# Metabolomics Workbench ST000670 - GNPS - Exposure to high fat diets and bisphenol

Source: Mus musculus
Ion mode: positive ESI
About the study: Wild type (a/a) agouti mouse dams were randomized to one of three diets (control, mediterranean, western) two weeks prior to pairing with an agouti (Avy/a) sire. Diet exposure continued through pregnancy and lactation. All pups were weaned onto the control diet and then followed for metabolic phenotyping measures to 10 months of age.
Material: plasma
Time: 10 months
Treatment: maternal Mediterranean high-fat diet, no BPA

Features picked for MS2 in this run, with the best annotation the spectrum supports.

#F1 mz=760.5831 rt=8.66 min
184.0728;23.14(C5H15NO4P+)  185.0767;0.78  301.0578;1.04  359.2220;1.82(C22H31O4+)  505.1070;0.72  616.1798;1.15  619.5999;0.82  703.5687;3.78  727.5641;15.42  727.7068;1.13  739.5013;1.23  739.5302;1.29  739.5681;1.22  739.6369;3.60  739.7109;0.81  760.5847;100.00(precursor)
-> [M+H]+ of PC 34:1, C42H82NO8P (rule-based lipid annotation).

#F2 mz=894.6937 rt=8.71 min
184.0723;13.39(C5H15NO4P+)  625.5142;1.12(C34H74O7P+)  749.5046;1.18  782.5696;1.28(C44H81NO8P+)  808.5834;18.53(C46H83NO8P+ (loss of C6H14))  891.8371;0.99  894.6949;100.00(precursor)
-> Lipid: PC 44:4 (C52H96NO8P, [M+H]+).

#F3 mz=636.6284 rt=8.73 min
250.2520;3.60  252.2674;3.36  264.2687;42.48(C18H34N+)  282.2785;6.08(C18H36NO+)  600.6077;8.82(C41H78NO+ (loss of 2 H2O))  618.6188;100.00(C41H80NO2+ (loss of H2O))  624.6293;3.28  636.6284;19.53(precursor)
-> [M+H]+ of Cer 18:1;O2/23:0, C41H81NO3 (rule-based lipid annotation). Double-bond positions are not determined.

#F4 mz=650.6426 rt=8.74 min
250.2528;4.84(C17H32N+)  252.2670;4.17(C17H34N+)  264.2684;49.73(C18H34N+)  282.2789;8.23(C18H36NO+)  588.6122;3.73  600.6085;10.33(C41H78NO+ (loss of CH6O2))  618.6178;100.00(C41H80NO2+ (loss of CH4O))  632.6334;9.69(C42H82NO2+ (loss of H2O))  636.6298;13.67(C41H82NO3+ (loss of CH2))  650.6451;19.69(precursor)
-> ceramide; Cer 18:1;O2/24:0; C42H83NO3; [M+H]+. Double-bond positions are not determined.

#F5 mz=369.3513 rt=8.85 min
69.0681;2.25  95.0896;2.18  119.0902;2.86  123.1200;3.26  133.1009;2.94(C10H13+)  135.1166;9.96(C10H15+)  147.1170;13.21(C11H15+)  149.1305;4.81  161.1320;10.10(C12H17+)  175.1479;3.58(C13H19+)  201.1585;2.30  203.1748;2.97  215.1782;4.64(C16H23+)  219.2099;2.40(C16H27+)  243.2091;4.09(C18H27+)  259.2431;2.73(C19H31+)  287.2686;7.79  369.3511;100.00(precursor)
-> Ion formula C27H45+; adduct and structure open. (p = 1.00).
Structure candidates for C27H46O [M+H-H2O]+, most likely first: Cholesterol, CC(C)CCCC(C)C1CCC2C3CC=C4CC(O)CCC4(C)C3CCC12C: 0.22; CC(C)CCCC(C)C1CCC2C3CC(O)C4=CCCCC4(C)C3CCC12C: 0.07; CC(C)CCCC(C)C1CCC2C3C(O)CC4=CCCCC4(C)C3CCC12C: 0.05; CC(C)CCCC(C)C1CCC2C3C(CCC12C)C1(C)CCC(O)CC12CC32: 0.05; other: 0.61

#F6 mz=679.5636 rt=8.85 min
189.1637;3.86  287.2819;3.53  293.2113;12.10(C18H29O3+)  311.2211;4.68(C18H31O4+)  369.3517;100.00(C27H45+)  619.1760;5.03  679.5677;28.54(precursor)
-> Ion formula C45H75O4+; adduct and structure open. Class: Steroids and steroid derivatives. (p = 0.98)

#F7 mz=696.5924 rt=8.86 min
293.2111;12.77(C18H29O3+)  311.2218;11.36(C18H31O4+)  369.3519;100.00(C27H45+)  581.5397;6.08  619.5112;3.76  679.5641;13.33(C45H75O4+ (loss of NH3))  696.5953;15.20(precursor)
-> Likely formula C45H74O4 ([M+NH4]+, ion C45H78NO4+). (p = 0.99)

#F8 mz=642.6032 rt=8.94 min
264.2692;3.51  284.2903;3.12  341.3056;32.93(C21H41O3+)  607.5651;100.00(C39H75O4+ (loss of H2O + NH3))  614.6328;3.92  620.6310;30.71  632.6361;27.95  638.6428;30.81  642.6029;18.75(precursor)
-> Level 3: DG 18:0_18:0 | C39H76O5 | [M+NH4]+.

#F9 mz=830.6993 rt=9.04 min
184.0729;20.32(C5H15NO4P+)  529.4600;0.76  545.4521;1.01  558.1689;1.50  599.4988;2.58  616.1731;1.48  617.1805;19.81  618.1813;1.24  647.5018;1.37(C36H72O7P+)  677.2413;1.67  677.5874;1.54(C39H82O6P+)  771.4913;1.04  828.0367;1.01  830.7010;100.00(precursor)
-> [M+H]+ of PC O-40:1, C48H96NO7P (rule-based lipid annotation).

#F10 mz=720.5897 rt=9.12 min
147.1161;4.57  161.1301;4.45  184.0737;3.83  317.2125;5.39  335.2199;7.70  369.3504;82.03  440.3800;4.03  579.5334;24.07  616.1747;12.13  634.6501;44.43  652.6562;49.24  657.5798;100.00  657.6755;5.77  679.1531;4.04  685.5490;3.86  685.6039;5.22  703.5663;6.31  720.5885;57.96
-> No annotation.

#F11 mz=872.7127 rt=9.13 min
184.0726;16.72(C5H15NO4P+)  784.5812;27.34  785.5842;1.40  872.7106;100.00(precursor)
-> [M+H]+ of PC 42:1, C50H98NO8P (rule-based lipid annotation).

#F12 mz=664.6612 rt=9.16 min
252.2674;3.62  264.2682;40.45(C18H34N+)  282.2795;5.27(C18H36NO+)  626.6120;22.42  628.6370;8.76(C43H82NO+ (loss of 2 H2O))  646.6478;100.00(C43H84NO2+ (loss of H2O))  661.5512;15.78  664.6593;21.86(precursor)
-> Head-group and chain ions give ceramide: Cer 18:1;O2/25:0, C43H85NO3, [M+H]+. Double-bond positions are not determined.
